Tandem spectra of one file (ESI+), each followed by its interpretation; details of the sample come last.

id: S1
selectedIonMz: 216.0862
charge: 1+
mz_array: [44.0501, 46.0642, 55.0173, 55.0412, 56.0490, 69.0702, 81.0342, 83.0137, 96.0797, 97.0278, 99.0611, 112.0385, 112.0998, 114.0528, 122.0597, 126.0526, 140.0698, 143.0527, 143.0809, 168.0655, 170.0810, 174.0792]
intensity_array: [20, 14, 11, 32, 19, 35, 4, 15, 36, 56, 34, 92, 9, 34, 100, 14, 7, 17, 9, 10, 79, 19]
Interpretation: Likely formula C9H13NO5 ([M+H]+, ion C9H14NO5+). (p = 0.81). It comes off at 36.0 min.
Assigned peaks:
44.0501 C2H6N+ (loss of C7H8O5)
46.0642 C2H8N+ (loss of C7H6O5)
55.0173 C3H3O+ (loss of C6H11NO4)
56.0490 C3H6N+ (loss of C6H8O5)
69.0702 C5H9+ (loss of C4H5NO5)
81.0342 C5H5O+ (loss of C4H9NO4)
83.0137 C4H3O2+ (loss of C5H11NO3)
96.0797 C6H10N+ (loss of C3H4O5)
97.0278 C5H5O2+ (loss of C4H9NO3)
112.0385 C5H6NO2+ (loss of C4H8O3)
122.0597 C7H8NO+ (loss of C2H6O4)
140.0698 C7H10NO2+ (loss of C2H4O3)
168.0655 C8H10NO3+ (loss of CH4O2)
170.0810 C8H12NO3+ (loss of CH2O2)

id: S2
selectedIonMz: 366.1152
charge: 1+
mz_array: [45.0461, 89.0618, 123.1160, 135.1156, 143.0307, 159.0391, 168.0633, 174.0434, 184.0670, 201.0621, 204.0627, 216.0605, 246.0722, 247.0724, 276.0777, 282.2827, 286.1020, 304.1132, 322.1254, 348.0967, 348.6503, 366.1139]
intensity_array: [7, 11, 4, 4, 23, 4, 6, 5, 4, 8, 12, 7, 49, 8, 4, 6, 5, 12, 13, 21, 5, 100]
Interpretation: Ion formula C15H21NNaO8+; adduct and structure open. (p = 0.90). It comes off at 31.9 min.
Assigned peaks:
123.1160 C9H15+
135.1156 C10H15+
143.0307 C4H8NaO4+
168.0633 C6H11NNaO3+ (loss of C9H10O5)
201.0621 C8H11NO5+•
204.0627 C9H11NNaO3+ (loss of C6H10O5)
246.0722 C11H13NNaO4+ (loss of C4H8O4)
322.1254 C14H21NNaO6+ (loss of CO2)
366.1139 C15H21NNaO8+ precursor

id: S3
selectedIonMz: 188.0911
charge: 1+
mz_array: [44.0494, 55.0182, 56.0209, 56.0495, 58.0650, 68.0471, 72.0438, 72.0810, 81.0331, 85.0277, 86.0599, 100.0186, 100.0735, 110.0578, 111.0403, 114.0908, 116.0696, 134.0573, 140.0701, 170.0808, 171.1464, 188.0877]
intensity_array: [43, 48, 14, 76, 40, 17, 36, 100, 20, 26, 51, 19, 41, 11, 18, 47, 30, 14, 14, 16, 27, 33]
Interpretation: Ion formula C8H14NO4+; adduct and structure open. (p = 0.99). It comes off at 37.2 min.
Assigned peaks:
44.0494 C2H6N+ (loss of C6H8O4)
55.0182 C3H3O+ (loss of C5H11NO3)
56.0495 C3H6N+ (loss of C5H8O4)
58.0650 C3H8N+ (loss of C5H6O4)
72.0438 C3H6NO+ (loss of C5H8O3)
72.0810 C4H10N+ (loss of C4H4O4)
81.0331 C5H5O+ (loss of C3H9NO3)
85.0277 C4H5O2+ (loss of C4H9NO2)
86.0599 C4H8NO+ (loss of C4H6O3)
114.0908 C6H12NO+ (loss of C2H2O3)
116.0696 C5H10NO2+ (loss of C3H4O2)
140.0701 C7H10NO2+ (loss of CH4O2)
170.0808 C8H12NO3+ (loss of H2O)

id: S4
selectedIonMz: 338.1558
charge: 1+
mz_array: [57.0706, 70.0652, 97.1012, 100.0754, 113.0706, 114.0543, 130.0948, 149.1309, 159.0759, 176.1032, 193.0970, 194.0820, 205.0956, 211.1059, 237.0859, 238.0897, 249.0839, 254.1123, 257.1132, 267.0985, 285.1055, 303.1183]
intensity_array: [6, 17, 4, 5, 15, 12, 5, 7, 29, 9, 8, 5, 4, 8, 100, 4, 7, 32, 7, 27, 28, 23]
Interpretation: Likely formula C12H23N3O8 ([M+H]+, ion C12H24N3O8+). (p = 0.97). It comes off at 44.0 min.
Assigned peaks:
57.0706 C4H9+
70.0652 C4H8N+
97.1012 C7H13+
100.0754 C5H10NO+
113.0706 C5H9N2O+
114.0543 C5H8NO2+
159.0759 C6H11N2O3+ (loss of C6H13NO5)
176.1032 C6H14N3O3+ (loss of C6H10O5)
193.0970 C10H13N2O2+ (loss of C2H11NO6)
194.0820 C10H12NO3+ (loss of C2H12N2O5)
205.0956 C11H13N2O2+ (loss of CH11NO6)
237.0859 C11H13N2O4+ (loss of CH11NO4)
254.1123 C11H16N3O4+ (loss of CH8O4)
257.1132 C11H17N2O5+ (loss of CH7NO3)
267.0985 C12H15N2O5+ (loss of H9NO3)
303.1183 C12H19N2O7+ (loss of H2O + NH3)
Ranked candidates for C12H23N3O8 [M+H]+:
NC(=O)NCCCC(NCC(=O)C(O)C(O)C(O)CO)C(=O)O (in silico), p=0.12
NC(=O)NCCCC(NCC1(O)OC(CO)C(O)C1O)C(=O)O (in silico), p=0.03
other, p=0.85

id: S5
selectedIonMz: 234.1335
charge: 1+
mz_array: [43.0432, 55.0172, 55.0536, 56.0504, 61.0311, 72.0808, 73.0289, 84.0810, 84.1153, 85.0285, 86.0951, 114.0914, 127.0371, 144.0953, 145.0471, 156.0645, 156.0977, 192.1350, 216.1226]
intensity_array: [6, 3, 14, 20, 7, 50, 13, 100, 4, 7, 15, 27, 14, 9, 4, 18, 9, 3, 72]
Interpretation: Ion formula C10H20NO5+; adduct and structure open. (p = 0.99). It comes off at 28.9 min.
Assigned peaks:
55.0536 C4H7+ (loss of C6H13NO5)
56.0504 C3H6N+ (loss of C7H14O5)
72.0808 C4H10N+ (loss of C6H10O5)
73.0289 C3H5O2+ (loss of C7H15NO3)
84.0810 C5H10N+ (loss of C5H10O5)
85.0285 C4H5O2+ (loss of C6H15NO3)
114.0914 C6H12NO+ (loss of C4H8O4)
156.0645 C7H10NO3+ (loss of C3H10O2)
216.1226 C10H18NO4+ (loss of H2O)

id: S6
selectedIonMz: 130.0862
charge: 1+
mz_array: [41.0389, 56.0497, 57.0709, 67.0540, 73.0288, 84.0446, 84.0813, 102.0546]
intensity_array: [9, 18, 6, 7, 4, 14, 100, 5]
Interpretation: Level 2: Pipecolic acid | C6H11NO2 | [M+H]+ | O=C(O)C1CCCCN1 The isomer cycloleucine (NC1(C(=O)O)CCCC1) fits about as well. Compound class: Organic acids and derivatives / Carboxylic acids and derivatives. It comes off at 42.5 min.
Assigned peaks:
56.0497 C3H6N+ (loss of C3H6O2)
57.0709 C4H9+ (loss of C2H3NO2)
84.0446 C4H6NO+ (loss of C2H6O)
84.0813 C5H10N+ (loss of CH2O2)

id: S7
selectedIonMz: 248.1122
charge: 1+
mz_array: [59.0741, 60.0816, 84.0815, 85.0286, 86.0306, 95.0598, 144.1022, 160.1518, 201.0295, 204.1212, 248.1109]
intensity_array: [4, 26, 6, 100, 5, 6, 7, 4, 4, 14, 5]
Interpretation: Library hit: Malonylcarnitine; C10H17NO6; [M+H]+; C[N+](C)(C)CC(CC(=O)[O-])OC(=O)CC(=O)O. Shorthand CAR 3:1;O2. Compound class: Lipids and lipid-like molecules > Fatty Acyls. It comes off at 37.9 min.
Assigned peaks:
60.0816 C3H10N+ protonated trimethylamine
85.0286 C4H5O2+ acylcarnitine marker
144.1022 C7H14NO2+ (piece *C(CC(=O)[O-])C[N+](C)(C)C)
248.1109 C10H18NO6+ precursor

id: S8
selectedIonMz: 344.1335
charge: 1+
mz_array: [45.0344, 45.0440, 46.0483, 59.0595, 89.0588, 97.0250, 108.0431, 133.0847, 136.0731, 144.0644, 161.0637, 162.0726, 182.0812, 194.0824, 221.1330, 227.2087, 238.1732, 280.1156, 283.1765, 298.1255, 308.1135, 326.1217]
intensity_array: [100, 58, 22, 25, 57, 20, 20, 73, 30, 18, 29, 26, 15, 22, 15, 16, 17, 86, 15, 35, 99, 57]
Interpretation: Ion formula C15H22NO8+; adduct and structure open. (p = 0.94). It comes off at 32.3 min.
Assigned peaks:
45.0344 C2H5O+
89.0588 C4H9O2+
133.0847 C6H13O3+
144.0644 C6H10NO3+
182.0812 C9H12NO3+ (loss of C6H10O5)
194.0824 C10H12NO3+ (loss of C5H10O5)
308.1135 C15H18NO6+ (loss of 2 H2O)
326.1217 C15H20NO7+ (loss of H2O)

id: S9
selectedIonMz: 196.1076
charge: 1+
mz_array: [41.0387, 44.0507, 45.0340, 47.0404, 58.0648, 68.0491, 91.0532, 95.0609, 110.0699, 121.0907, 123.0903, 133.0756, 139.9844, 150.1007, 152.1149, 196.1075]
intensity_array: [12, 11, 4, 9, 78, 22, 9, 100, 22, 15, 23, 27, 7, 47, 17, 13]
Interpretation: Likely formula C9H13N3O2 ([M+H]+, ion C9H14N3O2+). (p = 0.91). It comes off at 31.4 min.
Assigned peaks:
41.0387 C3H5+ (loss of C6H9N3O2)
45.0340 C2H5O+ (loss of C7H9N3O)
58.0648 C3H8N+ (loss of C6H6N2O2)
68.0491 C4H6N+ (loss of C5H8N2O2)
91.0532 C7H7+ (loss of C2H7N3O2)
95.0609 C5H7N2+ (loss of C4H7NO2)
133.0756 C8H9N2+ (loss of CH5NO2)
196.1075 C9H14N3O2+ precursor

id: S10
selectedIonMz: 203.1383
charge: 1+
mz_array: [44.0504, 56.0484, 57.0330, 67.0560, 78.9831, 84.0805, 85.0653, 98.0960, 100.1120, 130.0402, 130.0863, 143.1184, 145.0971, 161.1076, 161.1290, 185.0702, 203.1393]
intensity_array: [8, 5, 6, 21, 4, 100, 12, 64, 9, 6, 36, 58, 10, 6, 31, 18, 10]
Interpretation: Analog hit: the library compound | CCCNCCCCC(NC(C)=O)C(=O)O | [M+H]+ | delta -28.0313 | -C2H4. So [M+H]+ of C9H18N2O3. The formula is firmer than the structure. It comes off at 29.5 min.
Assigned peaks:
56.0484 C3H6N+ (loss of C6H13NO3)
57.0330 C3H5O+ (loss of C6H14N2O2)
84.0805 C5H10N+ (loss of C4H9NO3)
85.0653 C5H9O+ (loss of C4H10N2O2)
98.0960 C6H12N+ (loss of C3H7NO3)
100.1120 C6H14N+ (loss of C3H5NO3)
130.0863 C6H12NO2+ (loss of C3H7NO)
143.1184 C7H15N2O+ (loss of C2H4O2)
161.1290 C7H17N2O2+ (loss of C2H2O)
203.1393 C9H19N2O3+ precursor

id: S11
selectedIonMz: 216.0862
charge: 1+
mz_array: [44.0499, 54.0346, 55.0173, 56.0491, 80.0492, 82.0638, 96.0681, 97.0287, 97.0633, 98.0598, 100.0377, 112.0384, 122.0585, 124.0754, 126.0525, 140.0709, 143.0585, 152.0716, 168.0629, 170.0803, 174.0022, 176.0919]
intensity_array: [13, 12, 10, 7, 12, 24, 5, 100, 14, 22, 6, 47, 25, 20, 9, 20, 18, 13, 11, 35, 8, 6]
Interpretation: Ion formula C9H14NO5+; adduct and structure open. (p = 0.98). It comes off at 36.6 min.
Assigned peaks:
44.0499 C2H6N+ (loss of C7H8O5)
54.0346 C3H4N+ (loss of C6H10O5)
55.0173 C3H3O+ (loss of C6H11NO4)
56.0491 C3H6N+ (loss of C6H8O5)
80.0492 C5H6N+ (loss of C4H8O5)
97.0287 C5H5O2+ (loss of C4H9NO3)
98.0598 C5H8NO+ (loss of C4H6O4)
112.0384 C5H6NO2+ (loss of C4H8O3)
124.0754 C7H10NO+ (loss of C2H4O4)
140.0709 C7H10NO2+ (loss of C2H4O3)
152.0716 C8H10NO2+ (loss of CH2O2 + H2O)
170.0803 C8H12NO3+ (loss of CH2O2)

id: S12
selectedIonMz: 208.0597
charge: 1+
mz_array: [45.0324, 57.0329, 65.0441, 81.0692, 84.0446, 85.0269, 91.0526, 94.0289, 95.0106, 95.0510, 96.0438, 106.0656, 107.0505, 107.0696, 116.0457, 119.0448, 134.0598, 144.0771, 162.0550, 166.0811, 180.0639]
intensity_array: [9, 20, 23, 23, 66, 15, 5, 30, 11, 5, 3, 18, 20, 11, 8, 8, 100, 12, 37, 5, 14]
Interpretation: Ion formula C10H10NO4+; adduct and structure open. (p = 1.00). It comes off at 39.8 min.
Assigned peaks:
45.0324 C2H5O+ (loss of C8H5NO3)
57.0329 C3H5O+ (loss of C7H5NO3)
84.0446 C4H6NO+ (loss of C6H4O3)
94.0289 C5H4NO+ (loss of C5H6O3)
106.0656 C7H8N+ (loss of C3H2O4)
134.0598 C8H8NO+ (loss of C2H2O3)
162.0550 C9H8NO2+ (loss of CH2O2)

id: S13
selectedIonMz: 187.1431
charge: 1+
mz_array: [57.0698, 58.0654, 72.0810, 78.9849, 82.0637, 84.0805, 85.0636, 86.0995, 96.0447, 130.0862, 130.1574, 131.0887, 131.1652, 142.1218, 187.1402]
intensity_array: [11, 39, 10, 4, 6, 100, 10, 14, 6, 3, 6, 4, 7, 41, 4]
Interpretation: Ion formula C9H19N2O2+; adduct and structure open. (p = 1.00). It comes off at 35.0 min.
Assigned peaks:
57.0698 C4H9+ (loss of C5H10N2O2)
58.0654 C3H8N+ (loss of C6H11NO2)
72.0810 C4H10N+ (loss of C5H9NO2)
84.0805 C5H10N+ (loss of C4H9NO2)
96.0447 C5H6NO+ (loss of C4H13NO)
142.1218 C8H16NO+ (loss of CH3NO)

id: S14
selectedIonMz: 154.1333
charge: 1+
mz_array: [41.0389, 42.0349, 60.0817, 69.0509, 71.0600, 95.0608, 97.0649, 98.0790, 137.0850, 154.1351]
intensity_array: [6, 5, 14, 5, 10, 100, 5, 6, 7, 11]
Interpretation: Ion formula C8H16N3+; adduct and structure open. (p = 1.00). It comes off at 31.5 min.
Assigned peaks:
41.0389 C3H5+ (loss of C5H11N3)
42.0349 C2H4N+ (loss of C6H12N2)
60.0817 C3H10N+ (loss of C5H6N2)
71.0600 C3H7N2+ (loss of C5H9N)
95.0608 C5H7N2+ (loss of C3H9N)
154.1351 C8H16N3+ precursor
Ranked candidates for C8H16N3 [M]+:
2-(1H-imidazol-5-yl)ethyl-trimethylazanium, C[N+](C)(C)CCc1cnc[nH]1, p=0.48
other, p=0.52

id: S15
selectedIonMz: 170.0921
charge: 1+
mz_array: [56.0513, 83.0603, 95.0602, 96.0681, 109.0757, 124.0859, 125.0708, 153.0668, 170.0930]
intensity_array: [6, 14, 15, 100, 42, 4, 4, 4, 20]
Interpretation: Ion formula C7H12N3O2+; adduct and structure open. Class: Carboxylic acids and derivatives. (p = 1.00). It comes off at 40.5 min.
Assigned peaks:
83.0603 C4H7N2+ (loss of C3H5NO2)
95.0602 C5H7N2+ (loss of C2H5NO2)
109.0757 C6H9N2+ (loss of CH3NO2)
124.0859 C6H10N3+ (loss of CH2O2)
125.0708 C6H9N2O+ (loss of CH3NO)
153.0668 C7H9N2O2+ (loss of NH3)
170.0930 C7H12N3O2+ precursor
Ranked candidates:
3-methylhistidine, C[n+]1c[nH]cc1CC(N)C(=O)O as [M+H]+, p=0.35
1-Methyl-L-histidine, Cn1cnc(CC(N)C(=O)O)c1 as [M+H]+, p=0.03
other, p=0.62

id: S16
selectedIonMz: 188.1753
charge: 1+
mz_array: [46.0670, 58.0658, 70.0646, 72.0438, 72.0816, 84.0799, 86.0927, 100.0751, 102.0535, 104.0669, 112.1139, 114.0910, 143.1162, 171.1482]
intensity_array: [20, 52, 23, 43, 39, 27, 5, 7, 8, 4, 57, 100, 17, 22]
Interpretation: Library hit: N8-Acetylspermidine; C9H21N3O; [M+H]+; CC(O)=NCCCCNCCCN. (Carboximidic acids and derivatives). It comes off at 37.7 min.
Assigned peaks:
58.0658 C3H8N+ (loss of C6H14N2O)
72.0438 C3H6NO+ (loss of C6H16N2)
72.0816 C4H10N+ (loss of C5H12N2O)
84.0799 C5H10N+ (loss of C4H12N2O)
100.0751 C5H10NO+ (piece *CCCN=C(C)O)
114.0910 C6H12NO+ (piece *CCCCN=C(C)O)
171.1482 C9H19N2O+ (loss of NH3)

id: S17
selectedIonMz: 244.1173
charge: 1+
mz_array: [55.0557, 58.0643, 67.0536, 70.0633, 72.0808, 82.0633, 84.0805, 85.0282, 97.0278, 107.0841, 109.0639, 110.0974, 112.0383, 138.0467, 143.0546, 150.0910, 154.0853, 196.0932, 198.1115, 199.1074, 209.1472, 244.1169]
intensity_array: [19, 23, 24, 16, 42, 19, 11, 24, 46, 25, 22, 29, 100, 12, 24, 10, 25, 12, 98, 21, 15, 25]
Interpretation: Ion formula C11H18NO5+; adduct and structure open. Class: Carboxylic acids and derivatives. (p = 0.98). It comes off at 27.8 min.
Assigned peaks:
58.0643 C3H8N+ (loss of C8H10O5)
67.0536 C5H7+ (loss of C6H11NO5)
72.0808 C4H10N+ (loss of C7H8O5)
84.0805 C5H10N+ (loss of C6H8O5)
85.0282 C4H5O2+ (loss of C7H13NO3)
97.0278 C5H5O2+ (loss of C6H13NO3)
109.0639 C7H9O+ (loss of C4H9NO4)
110.0974 C7H12N+ (loss of C4H6O5)
112.0383 C5H6NO2+ (loss of C6H12O3)
150.0910 C9H12NO+ (loss of C2H6O4)
154.0853 C8H12NO2+ (loss of C3H6O3)
198.1115 C10H16NO3+ (loss of CH2O2)
244.1169 C11H18NO5+ precursor

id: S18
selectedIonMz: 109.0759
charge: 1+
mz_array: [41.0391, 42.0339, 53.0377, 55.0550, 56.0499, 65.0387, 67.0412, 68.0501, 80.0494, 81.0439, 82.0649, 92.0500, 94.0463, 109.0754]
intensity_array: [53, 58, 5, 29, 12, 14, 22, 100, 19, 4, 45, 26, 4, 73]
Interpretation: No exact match. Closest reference: 1-Methylhistamine, Cn1cnc(CCN)c1 ([M+H]+ 126.1026), shifted by -17.0265 (-H3N). Ion formula C6H9N2+. Reads as ammonia lost, in the source or from an ammonium adduct. The link is tentative. It comes off at 40.9 min.
Assigned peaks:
41.0391 C3H5+ (loss of C3H4N2)
42.0339 C2H4N+ (loss of C4H5N)
53.0377 C4H5+ (loss of C2H4N2)
55.0550 C4H7+ (loss of C2H2N2)
56.0499 C3H6N+ (loss of C3H3N)
65.0387 C5H5+ (loss of CH4N2)
68.0501 C4H6N+ (loss of C2H3N)
80.0494 C5H6N+ (loss of CH3N)
81.0439 C4H5N2+ (loss of C2H4)
82.0649 C5H8N+ (loss of HCN)
92.0500 C6H6N+ (loss of NH3)
109.0754 C6H9N2+ precursor

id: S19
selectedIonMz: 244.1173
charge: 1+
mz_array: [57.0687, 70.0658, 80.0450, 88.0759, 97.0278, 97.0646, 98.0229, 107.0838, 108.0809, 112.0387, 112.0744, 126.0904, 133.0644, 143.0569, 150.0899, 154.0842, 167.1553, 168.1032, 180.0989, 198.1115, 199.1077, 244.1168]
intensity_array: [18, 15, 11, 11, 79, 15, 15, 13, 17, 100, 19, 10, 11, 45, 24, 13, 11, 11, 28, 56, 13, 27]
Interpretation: Ion formula C11H18NO5+; adduct and structure open. Class: Carboxylic acids and derivatives. (p = 0.98). It comes off at 29.0 min.
Assigned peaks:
57.0687 C4H9+ (loss of C7H9NO5)
70.0658 C4H8N+ (loss of C7H10O5)
88.0759 C4H10NO+ (loss of C7H8O4)
97.0278 C5H5O2+ (loss of C6H13NO3)
97.0646 C6H9O+ (loss of C5H9NO4)
98.0229 C4H4NO2+ (loss of C7H14O3)
108.0809 C7H10N+ (loss of C4H8O5)
112.0387 C5H6NO2+ (loss of C6H12O3)
126.0904 C7H12NO+ (loss of C4H6O4)
133.0644 C9H9O+ (loss of C2H9NO4)
198.1115 C10H16NO3+ (loss of CH2O2)
244.1168 C11H18NO5+ precursor

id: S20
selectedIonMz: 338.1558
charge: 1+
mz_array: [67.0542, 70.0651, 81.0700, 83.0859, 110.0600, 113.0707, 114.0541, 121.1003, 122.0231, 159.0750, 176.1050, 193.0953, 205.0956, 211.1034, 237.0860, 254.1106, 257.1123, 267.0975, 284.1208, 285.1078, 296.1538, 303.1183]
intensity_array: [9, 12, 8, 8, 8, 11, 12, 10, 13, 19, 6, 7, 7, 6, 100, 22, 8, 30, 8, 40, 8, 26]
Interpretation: Likely formula C12H23N3O8 ([M+H]+, ion C12H24N3O8+). (p = 0.96). It comes off at 43.5 min.
Assigned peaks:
67.0542 C5H7+
70.0651 C4H8N+
81.0700 C6H9+
83.0859 C6H11+
110.0600 C6H8NO+
113.0707 C5H9N2O+
114.0541 C5H8NO2+
121.1003 C9H13+
122.0231 C6H4NO2+
205.0956 C11H13N2O2+ (loss of CH11NO6)
237.0860 C11H13N2O4+ (loss of CH11NO4)
257.1123 C11H17N2O5+ (loss of CH7NO3)
267.0975 C12H15N2O5+ (loss of H9NO3)
285.1078 C12H17N2O6+ (loss of 2 H2O + NH3)
303.1183 C12H19N2O7+ (loss of H2O + NH3)
Ranked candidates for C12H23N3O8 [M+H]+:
NC(=O)NCCCC(NCC(=O)C(O)C(O)C(O)CO)C(=O)O (in silico), p=0.12
NC(=O)NCCCC(NCC1(O)OC(CO)C(O)C1O)C(=O)O (in silico), p=0.03
other, p=0.85

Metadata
Species: Homo sapiens
Instrument: 6545 Q-TOF LC/MS
Study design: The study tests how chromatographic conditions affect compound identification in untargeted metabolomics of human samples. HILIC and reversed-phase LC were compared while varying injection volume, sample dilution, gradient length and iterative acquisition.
Dose: 15 uL injection
Data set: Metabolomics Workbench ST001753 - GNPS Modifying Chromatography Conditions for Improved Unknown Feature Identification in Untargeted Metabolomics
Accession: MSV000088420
